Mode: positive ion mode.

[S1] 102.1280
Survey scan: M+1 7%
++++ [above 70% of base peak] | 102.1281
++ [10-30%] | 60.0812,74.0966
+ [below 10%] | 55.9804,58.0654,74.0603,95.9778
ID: Ion formula C6H16N+; adduct and structure open. Class: Organonitrogen compounds. Estimated probability 1.00. RT 14.3 min. Collision energy 30.
Fragment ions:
  58.0654: C3H8N+ (loss of C3H8)
  60.0812: C3H10N+ (loss of C3H6)
  74.0966: C4H12N+ (loss of C2H4)
  102.1281: precursor

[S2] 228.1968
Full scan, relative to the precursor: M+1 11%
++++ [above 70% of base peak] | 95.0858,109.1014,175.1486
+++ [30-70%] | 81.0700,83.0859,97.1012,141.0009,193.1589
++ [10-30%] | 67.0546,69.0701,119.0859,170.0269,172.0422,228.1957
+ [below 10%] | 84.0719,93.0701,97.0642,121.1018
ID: Ion formula C13H26NO2+; adduct and structure open. Estimated probability 1.00. RT 14.3 min. Collision energy 30.
Fragment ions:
  67.0546: C5H7+
  69.0701: C5H9+
  81.0700: C6H9+
  83.0859: C6H11+
  93.0701: C7H9+
  95.0858: C7H11+
  97.0642: C6H9O+
  97.1012: C7H13+
  109.1014: C8H13+
  119.0859: C9H11+
  121.1018: C9H13+
  175.1486: C13H19+ (loss of 2 H2O + NH3)
  193.1589: C13H21O+ (loss of H2O + NH3)
  228.1957: precursor

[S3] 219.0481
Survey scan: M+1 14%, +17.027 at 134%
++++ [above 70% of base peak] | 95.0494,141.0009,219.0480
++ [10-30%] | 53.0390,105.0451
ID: Ion formula C12H11O2S+; adduct and structure open. Class: Benzene and substituted derivatives. Estimated probability 1.00. RT 14.3 min. Collision energy 30.
Fragment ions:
  53.0390: C4H5+
  95.0494: C6H7O+
  141.0009: C6H5O2S+ (loss of C6H6)
  219.0480: precursor

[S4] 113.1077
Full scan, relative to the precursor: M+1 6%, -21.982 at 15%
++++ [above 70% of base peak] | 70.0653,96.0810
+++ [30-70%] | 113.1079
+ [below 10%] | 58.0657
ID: C6H13N2+; most likely C6H12N2 as [M+H]+. No structure assigned. Estimated probability 0.96. RT 14.3 min. Collision energy 30.
Fragment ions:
  58.0657: C3H8N+ (loss of C3H5N)
  70.0653: C4H8N+ (loss of C2H5N)
  96.0810: C6H10N+ (loss of NH3)
  113.1079: precursor

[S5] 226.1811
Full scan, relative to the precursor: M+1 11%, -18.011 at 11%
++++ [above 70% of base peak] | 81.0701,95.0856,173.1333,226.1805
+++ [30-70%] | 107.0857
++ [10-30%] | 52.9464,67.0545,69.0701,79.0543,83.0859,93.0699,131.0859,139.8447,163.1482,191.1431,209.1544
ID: Ion formula C13H24NO2+; adduct and structure open. Estimated probability 0.98. RT 14.3 min. Collision energy 30.
Fragment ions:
  67.0545: C5H7+
  69.0701: C5H9+
  79.0543: C6H7+
  81.0701: C6H9+
  83.0859: C6H11+
  93.0699: C7H9+
  95.0856: C7H11+
  107.0857: C8H11+
  131.0859: C10H11+ (loss of C3H13NO2)
  163.1482: C12H19+ (loss of CH5NO2)
  173.1333: C13H17+ (loss of 2 H2O + NH3)
  191.1431: C13H19O+ (loss of H2O + NH3)
  209.1544: C13H21O2+ (loss of NH3)
  226.1805: precursor

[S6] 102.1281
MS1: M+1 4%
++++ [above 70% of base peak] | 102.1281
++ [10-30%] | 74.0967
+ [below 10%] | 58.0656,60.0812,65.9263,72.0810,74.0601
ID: Ion formula C6H16N+; adduct and structure open. Estimated probability 1.00. RT 14.4 min. Collision energy 30.
Fragment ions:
  58.0656: C3H8N+ (loss of C3H8)
  60.0812: C3H10N+ (loss of C3H6)
  72.0810: C4H10N+ (loss of C2H6)
  74.0967: C4H12N+ (loss of C2H4)
  102.1281: precursor

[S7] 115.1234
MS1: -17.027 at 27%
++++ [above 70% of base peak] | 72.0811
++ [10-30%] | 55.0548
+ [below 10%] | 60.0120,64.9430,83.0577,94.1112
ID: Ion formula C6H15N2+; adduct and structure open. Estimated probability 1.00. RT 14.4 min. Collision energy 30.
Fragment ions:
  55.0548: C4H7+ (loss of C2H8N2)
  72.0811: C4H10N+ (loss of C2H5N)

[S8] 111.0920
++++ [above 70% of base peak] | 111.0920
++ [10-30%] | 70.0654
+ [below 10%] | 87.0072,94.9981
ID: Ion formula C6H11N2+; adduct and structure open. Estimated probability 0.99. RT 14.4 min. Collision energy 30.
Fragment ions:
  70.0654: C4H8N+ (loss of C2H3N)
  111.0920: precursor

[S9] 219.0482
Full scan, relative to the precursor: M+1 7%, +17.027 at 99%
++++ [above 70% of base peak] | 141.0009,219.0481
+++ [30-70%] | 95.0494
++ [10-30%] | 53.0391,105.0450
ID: Ion formula C12H11O2S+; adduct and structure open. Class: Benzene and substituted derivatives. Estimated probability 1.00. RT 14.4 min. Collision energy 30.
Fragment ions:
  53.0391: C4H5+
  95.0494: C6H7O+
  141.0009: C6H5O2S+ (loss of C6H6)
  219.0481: precursor

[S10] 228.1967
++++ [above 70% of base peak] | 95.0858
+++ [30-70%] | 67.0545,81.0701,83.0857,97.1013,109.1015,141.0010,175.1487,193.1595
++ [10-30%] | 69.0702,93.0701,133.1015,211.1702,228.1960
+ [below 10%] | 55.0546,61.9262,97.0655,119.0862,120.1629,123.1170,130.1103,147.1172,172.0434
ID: Ion formula C13H26NO2+; adduct and structure open. Estimated probability 1.00. RT 14.4 min. Collision energy 30.
Fragment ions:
  55.0546: C4H7+
  67.0545: C5H7+
  69.0702: C5H9+
  81.0701: C6H9+
  83.0857: C6H11+
  93.0701: C7H9+
  95.0858: C7H11+
  97.0655: C6H9O+
  97.1013: C7H13+
  109.1015: C8H13+
  119.0862: C9H11+
  123.1170: C9H15+
  133.1015: C10H13+ (loss of C3H13NO2)
  147.1172: C11H15+ (loss of C2H11NO2)
  175.1487: C13H19+ (loss of 2 H2O + NH3)
  193.1595: C13H21O+ (loss of H2O + NH3)
  211.1702: C13H23O2+ (loss of NH3)
  228.1960: precursor

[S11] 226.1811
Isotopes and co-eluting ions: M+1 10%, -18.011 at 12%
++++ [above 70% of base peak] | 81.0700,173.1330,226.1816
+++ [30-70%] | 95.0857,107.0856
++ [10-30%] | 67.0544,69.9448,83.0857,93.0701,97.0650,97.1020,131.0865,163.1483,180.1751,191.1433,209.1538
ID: Ion formula C13H24NO2+; adduct and structure open. Estimated probability 0.98. RT 14.4 min. Collision energy 30.
Fragment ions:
  67.0544: C5H7+
  81.0700: C6H9+
  83.0857: C6H11+
  93.0701: C7H9+
  95.0857: C7H11+
  97.0650: C6H9O+
  97.1020: C7H13+
  107.0856: C8H11+
  131.0865: C10H11+ (loss of C3H13NO2)
  163.1483: C12H19+ (loss of CH5NO2)
  173.1330: C13H17+ (loss of 2 H2O + NH3)
  180.1751: C12H22N+ (loss of CH2O2)
  191.1433: C13H19O+ (loss of H2O + NH3)
  209.1538: C13H21O2+ (loss of NH3)
  226.1816: precursor

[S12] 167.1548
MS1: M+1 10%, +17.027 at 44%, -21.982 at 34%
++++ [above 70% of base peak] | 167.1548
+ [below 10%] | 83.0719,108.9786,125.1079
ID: Ion formula C10H19N2+; adduct and structure open. Estimated probability 0.95. RT 14.4 min. Collision energy 30.
Fragment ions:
  125.1079: C7H13N2+ (loss of C3H6)
  167.1548: precursor

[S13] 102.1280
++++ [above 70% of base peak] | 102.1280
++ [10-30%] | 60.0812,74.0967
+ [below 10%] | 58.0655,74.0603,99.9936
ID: Ion formula C6H16N+; adduct and structure open. Class: Organonitrogen compounds. Estimated probability 1.00. RT 14.4 min. Collision energy 30.
Fragment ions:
  58.0655: C3H8N+ (loss of C3H8)
  60.0812: C3H10N+ (loss of C3H6)
  74.0967: C4H12N+ (loss of C2H4)
  102.1280: precursor

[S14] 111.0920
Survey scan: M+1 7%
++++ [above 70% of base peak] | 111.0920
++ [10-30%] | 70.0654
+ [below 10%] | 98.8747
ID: Ion formula C6H11N2+; adduct and structure open. Estimated probability 0.99. RT 14.4 min. Collision energy 30.
Fragment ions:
  70.0654: C4H8N+ (loss of C2H3N)
  111.0920: precursor

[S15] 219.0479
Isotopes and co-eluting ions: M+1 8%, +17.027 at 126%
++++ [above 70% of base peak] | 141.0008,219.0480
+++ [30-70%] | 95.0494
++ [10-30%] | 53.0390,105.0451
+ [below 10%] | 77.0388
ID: Ion formula C12H11O2S+; adduct and structure open. Estimated probability 1.00. RT 14.4 min. Collision energy 30.
Fragment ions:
  53.0390: C4H5+
  77.0388: C6H5+
  95.0494: C6H7O+
  141.0008: C6H5O2S+ (loss of C6H6)
  219.0480: precursor

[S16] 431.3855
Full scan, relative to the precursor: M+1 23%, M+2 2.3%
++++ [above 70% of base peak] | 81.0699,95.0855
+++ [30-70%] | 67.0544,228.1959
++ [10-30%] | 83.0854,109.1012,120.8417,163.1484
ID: The ion is best explained as C24H51N2O4+. RT 14.4 min. Collision energy 30.
Fragment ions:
  67.0544: C5H7+
  81.0699: C6H9+
  83.0854: C6H11+
  95.0855: C7H11+
  109.1012: C8H13+
  163.1484: C12H19+
  228.1959: C13H26NO2+

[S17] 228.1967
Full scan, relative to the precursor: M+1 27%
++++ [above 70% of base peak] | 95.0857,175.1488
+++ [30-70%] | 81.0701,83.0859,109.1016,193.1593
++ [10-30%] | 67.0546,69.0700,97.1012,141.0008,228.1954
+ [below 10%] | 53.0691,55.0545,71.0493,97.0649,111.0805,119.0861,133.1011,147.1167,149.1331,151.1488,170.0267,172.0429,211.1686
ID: Ion formula C13H26NO2+; adduct and structure open. Class: Fatty Acyls. Estimated probability 1.00. RT 14.4 min. Collision energy 30.
Fragment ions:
  55.0545: C4H7+
  67.0546: C5H7+
  69.0700: C5H9+
  71.0493: C4H7O+
  81.0701: C6H9+
  83.0859: C6H11+
  95.0857: C7H11+
  97.0649: C6H9O+
  97.1012: C7H13+
  109.1016: C8H13+
  111.0805: C7H11O+
  119.0861: C9H11+
  133.1011: C10H13+ (loss of C3H13NO2)
  147.1167: C11H15+ (loss of C2H11NO2)
  149.1331: C11H17+ (loss of C2H9NO2)
  151.1488: C11H19+ (loss of C2H7NO2)
  175.1488: C13H19+ (loss of 2 H2O + NH3)
  193.1593: C13H21O+ (loss of H2O + NH3)
  228.1954: precursor

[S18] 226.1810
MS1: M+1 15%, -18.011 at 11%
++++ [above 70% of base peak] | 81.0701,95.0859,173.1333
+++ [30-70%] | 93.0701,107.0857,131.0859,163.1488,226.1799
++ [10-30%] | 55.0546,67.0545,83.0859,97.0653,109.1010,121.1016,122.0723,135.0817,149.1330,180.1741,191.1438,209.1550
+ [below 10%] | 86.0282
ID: Ion formula C13H24NO2+; adduct and structure open. Estimated probability 0.98. RT 14.5 min. Collision energy 30.
Fragment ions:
  55.0546: C4H7+
  67.0545: C5H7+
  81.0701: C6H9+
  83.0859: C6H11+
  93.0701: C7H9+
  95.0859: C7H11+
  97.0653: C6H9O+
  107.0857: C8H11+
  109.1010: C8H13+
  121.1016: C9H13+
  122.0723: C8H10O+•
  131.0859: C10H11+ (loss of C3H13NO2)
  149.1330: C11H17+ (loss of C2H7NO2)
  163.1488: C12H19+ (loss of CH5NO2)
  173.1333: C13H17+ (loss of 2 H2O + NH3)
  191.1438: C13H19O+ (loss of H2O + NH3)
  209.1550: C13H21O2+ (loss of NH3)
  226.1799: precursor

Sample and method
Species: Homo sapiens
Acquired on: Thermo Q Exactive Plus Orbitrap
Time: time point 18
Material: jejunum lumen supernatant
Method: HILIC, positive mode
Run details: factor: Time point 18
Dataset: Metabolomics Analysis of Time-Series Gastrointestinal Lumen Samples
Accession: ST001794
